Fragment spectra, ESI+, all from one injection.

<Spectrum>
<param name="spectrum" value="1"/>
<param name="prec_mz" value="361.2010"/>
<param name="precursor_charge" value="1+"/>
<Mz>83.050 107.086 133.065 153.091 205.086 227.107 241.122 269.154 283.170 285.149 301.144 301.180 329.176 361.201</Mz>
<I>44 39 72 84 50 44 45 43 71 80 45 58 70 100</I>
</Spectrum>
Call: The ion is C21H29O5+. Confidence 1.00. RT = 9.7 min.
Annotated peaks: 83.050 C5H7O+; 107.086 C8H11+; 133.065 C9H9O+; 153.091 C9H13O2+; 205.086 C12H13O3+; 227.107 C15H15O2+; 241.122 C16H17O2+; 269.154 C18H21O2+ (loss of C3H8O3); 283.170 C19H23O2+ (loss of C2H6O3); 285.149 C18H21O3+ (loss of C3H8O2); 301.144 C18H21O4+ (loss of C3H8O); 301.180 C19H25O3+ (loss of C2H4O2); 329.176 C20H25O4+ (loss of CH4O); 361.201 precursor

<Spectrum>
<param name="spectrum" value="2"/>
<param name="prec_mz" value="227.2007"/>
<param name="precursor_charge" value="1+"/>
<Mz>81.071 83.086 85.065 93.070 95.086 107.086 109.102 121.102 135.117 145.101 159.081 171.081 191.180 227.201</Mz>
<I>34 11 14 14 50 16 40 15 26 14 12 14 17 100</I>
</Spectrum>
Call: The ion is C14H27O2+. Confidence 1.00. RT = 10.1 min.
Annotated peaks: 81.071 C6H9+; 83.086 C6H11+; 85.065 C5H9O+; 93.070 C7H9+; 95.086 C7H11+; 107.086 C8H11+; 109.102 C8H13+; 121.102 C9H13+; 191.180 C14H23+ (loss of 2 H2O); 227.201 precursor

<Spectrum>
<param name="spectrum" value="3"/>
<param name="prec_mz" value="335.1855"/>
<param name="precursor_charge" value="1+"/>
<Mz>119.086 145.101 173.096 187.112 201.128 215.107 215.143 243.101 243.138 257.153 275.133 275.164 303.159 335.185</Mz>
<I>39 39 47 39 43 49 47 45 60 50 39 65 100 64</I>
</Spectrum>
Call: The ion is C19H27O5+. Confidence 1.00. RT = 9.6 min.
Annotated peaks: 119.086 C9H11+; 145.101 C11H13+; 173.096 C12H13O+; 187.112 C13H15O+; 201.128 C14H17O+; 215.107 C14H15O2+; 215.143 C15H19O+; 243.138 C16H19O2+ (loss of C3H8O3); 275.164 C17H23O3+ (loss of C2H4O2); 303.159 C18H23O4+ (loss of CH4O); 335.185 precursor

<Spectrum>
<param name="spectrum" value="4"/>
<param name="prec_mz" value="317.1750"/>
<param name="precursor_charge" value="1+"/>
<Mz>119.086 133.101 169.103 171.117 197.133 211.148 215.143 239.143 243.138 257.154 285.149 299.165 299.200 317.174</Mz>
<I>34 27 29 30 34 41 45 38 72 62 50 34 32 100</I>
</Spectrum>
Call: The ion is C19H25O4+. Confidence 1.00. RT = 9.9 min.
Annotated peaks: 119.086 C9H11+; 133.101 C10H13+; 169.103 C13H13+; 171.117 C13H15+; 197.133 C15H17+; 211.148 C16H19+; 215.143 C15H19O+; 239.143 C17H19O+ (loss of C2H6O3); 243.138 C16H19O2+ (loss of C3H6O2); 257.154 C17H21O2+ (loss of C2H4O2); 285.149 C18H21O3+ (loss of CH4O); 299.165 C19H23O3+ (loss of H2O); 317.174 precursor

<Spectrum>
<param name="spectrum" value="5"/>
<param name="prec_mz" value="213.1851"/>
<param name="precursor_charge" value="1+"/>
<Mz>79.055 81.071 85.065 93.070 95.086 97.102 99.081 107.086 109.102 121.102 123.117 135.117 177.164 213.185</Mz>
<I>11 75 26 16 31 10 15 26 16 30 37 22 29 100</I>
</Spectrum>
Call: The ion is C13H25O2+. Confidence 1.00. RT = 9.7 min.
Annotated peaks: 79.055 C6H7+; 81.071 C6H9+; 85.065 C5H9O+; 93.070 C7H9+; 95.086 C7H11+; 97.102 C7H13+; 99.081 C6H11O+; 107.086 C8H11+; 109.102 C8H13+; 123.117 C9H15+ (loss of C4H10O2); 135.117 C10H15+ (loss of C3H10O2); 177.164 C13H21+ (loss of 2 H2O); 213.185 precursor

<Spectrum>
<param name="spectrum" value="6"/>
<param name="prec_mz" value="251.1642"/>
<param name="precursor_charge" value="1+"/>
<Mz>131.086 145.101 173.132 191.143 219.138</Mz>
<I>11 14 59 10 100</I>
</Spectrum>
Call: C15H23O3+; most likely C15H22O3 as [M+H]+. No structure assigned. Confidence 0.96. RT = 9.6 min.
Annotated peaks: 131.086 C10H11+; 145.101 C11H13+; 173.132 C13H17+ (loss of C2H6O3); 191.143 C13H19O+ (loss of C2H4O2); 219.138 C14H19O2+ (loss of CH4O)
Ranked candidates for C15H22O3 [M+H]+: C=C1C2CCC(C)(C)C1CCC(=O)C2C(=O)OC (0.06); 3-(2-adamantyl)-2-(methoxymethyl)prop-2-enoic acid, COCC(=CC1C2CC3CC(C2)CC1C3)C(=O)O (0.04); something else (0.90)

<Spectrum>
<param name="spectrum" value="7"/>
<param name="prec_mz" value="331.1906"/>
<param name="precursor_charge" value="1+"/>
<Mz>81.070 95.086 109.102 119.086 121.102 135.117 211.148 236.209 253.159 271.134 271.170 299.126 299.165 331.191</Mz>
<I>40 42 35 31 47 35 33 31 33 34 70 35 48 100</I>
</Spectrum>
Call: The ion is C20H27O4+. Confidence 1.00. RT = 10.1 min.
Annotated peaks: 81.070 C6H9+; 95.086 C7H11+; 109.102 C8H13+; 119.086 C9H11+; 121.102 C9H13+; 135.117 C10H15+; 211.148 C16H19+; 253.159 C18H21O+ (loss of C2H6O3); 271.134 C17H19O3+ (loss of C3H8O); 271.170 C18H23O2+ (loss of C2H4O2); 299.165 C19H23O3+ (loss of CH4O); 331.191 precursor

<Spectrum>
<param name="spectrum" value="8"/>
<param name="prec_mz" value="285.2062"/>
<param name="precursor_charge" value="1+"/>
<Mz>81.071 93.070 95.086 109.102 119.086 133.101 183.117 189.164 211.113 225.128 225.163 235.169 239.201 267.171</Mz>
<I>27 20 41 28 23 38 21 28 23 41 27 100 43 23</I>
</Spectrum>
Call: The ion is C16H29O4+. Confidence 1.00. RT = 10.1 min.
Annotated peaks: 81.071 C6H9+; 93.070 C7H9+; 95.086 C7H11+; 109.102 C8H13+; 119.086 C9H11+; 133.101 C10H13+; 183.117 C14H15+; 189.164 C14H21+ (loss of C2H8O4); 235.169 C15H23O2+ (loss of CH6O2); 239.201 C15H27O2+ (loss of CH2O2)

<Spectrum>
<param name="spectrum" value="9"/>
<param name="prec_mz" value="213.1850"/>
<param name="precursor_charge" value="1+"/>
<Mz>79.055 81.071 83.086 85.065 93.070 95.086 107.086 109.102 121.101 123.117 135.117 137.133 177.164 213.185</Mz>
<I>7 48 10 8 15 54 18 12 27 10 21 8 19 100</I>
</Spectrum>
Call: C13H25O2+; most likely C13H24O2 as [M+H]+. No structure assigned. Confidence 0.90. RT = 9.6 min.
Annotated peaks: 79.055 C6H7+; 81.071 C6H9+; 83.086 C6H11+; 85.065 C5H9O+; 93.070 C7H9+; 95.086 C7H11+; 107.086 C8H11+; 109.102 C8H13+; 123.117 C9H15+ (loss of C4H10O2); 135.117 C10H15+ (loss of C3H10O2); 137.133 C10H17+ (loss of C3H8O2); 177.164 C13H21+ (loss of 2 H2O); 213.185 precursor

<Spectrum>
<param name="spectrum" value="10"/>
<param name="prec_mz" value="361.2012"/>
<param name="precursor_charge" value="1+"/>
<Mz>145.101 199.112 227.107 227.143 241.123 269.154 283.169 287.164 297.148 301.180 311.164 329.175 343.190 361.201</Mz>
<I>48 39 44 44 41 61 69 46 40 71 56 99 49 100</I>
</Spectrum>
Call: The ion is C21H29O5+. Confidence 1.00. RT = 9.8 min.
Annotated peaks: 145.101 C11H13+; 199.112 C14H15O+; 227.107 C15H15O2+; 241.123 C16H17O2+; 269.154 C18H21O2+ (loss of C3H8O3); 283.169 C19H23O2+ (loss of C2H6O3); 287.164 C18H23O3+ (loss of C3H6O2); 301.180 C19H25O3+ (loss of C2H4O2); 329.175 C20H25O4+ (loss of CH4O); 361.201 precursor

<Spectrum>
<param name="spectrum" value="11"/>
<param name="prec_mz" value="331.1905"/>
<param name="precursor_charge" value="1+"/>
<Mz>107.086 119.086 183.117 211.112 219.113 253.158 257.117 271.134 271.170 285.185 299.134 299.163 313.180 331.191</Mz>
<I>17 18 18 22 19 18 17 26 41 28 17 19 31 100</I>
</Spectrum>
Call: The ion is C20H27O4+. Confidence 1.00. RT = 9.6 min.
Annotated peaks: 107.086 C8H11+; 119.086 C9H11+; 183.117 C14H15+; 211.112 C15H15O+; 257.117 C16H17O3+ (loss of C4H10O); 271.134 C17H19O3+ (loss of C3H8O); 271.170 C18H23O2+ (loss of C2H4O2); 285.185 C19H25O2+ (loss of CH2O2); 313.180 C20H25O3+ (loss of H2O); 331.191 precursor

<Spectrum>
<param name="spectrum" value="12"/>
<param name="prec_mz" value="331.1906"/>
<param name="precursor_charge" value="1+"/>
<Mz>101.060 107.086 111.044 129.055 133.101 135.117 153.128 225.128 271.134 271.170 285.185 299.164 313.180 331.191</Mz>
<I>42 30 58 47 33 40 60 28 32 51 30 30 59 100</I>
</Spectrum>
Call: The ion is C20H27O4+. Confidence 1.00. RT = 9.8 min.
Annotated peaks: 101.060 C5H9O2+; 107.086 C8H11+; 111.044 C6H7O2+; 129.055 C6H9O3+; 133.101 C10H13+; 135.117 C10H15+; 153.128 C10H17O+; 225.128 C16H17O+; 271.134 C17H19O3+ (loss of C3H8O); 271.170 C18H23O2+ (loss of C2H4O2); 285.185 C19H25O2+ (loss of CH2O2); 299.164 C19H23O3+ (loss of CH4O); 313.180 C20H25O3+ (loss of H2O); 331.191 precursor

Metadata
Source given for the study: environmental samples
Instrument: Q Exactive
Preparation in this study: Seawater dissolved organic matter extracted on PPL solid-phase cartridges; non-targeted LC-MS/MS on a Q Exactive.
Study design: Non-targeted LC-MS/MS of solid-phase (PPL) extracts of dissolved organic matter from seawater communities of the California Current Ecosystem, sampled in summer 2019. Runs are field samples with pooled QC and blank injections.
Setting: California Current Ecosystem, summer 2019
Extract: PPL solid-phase extraction
Material: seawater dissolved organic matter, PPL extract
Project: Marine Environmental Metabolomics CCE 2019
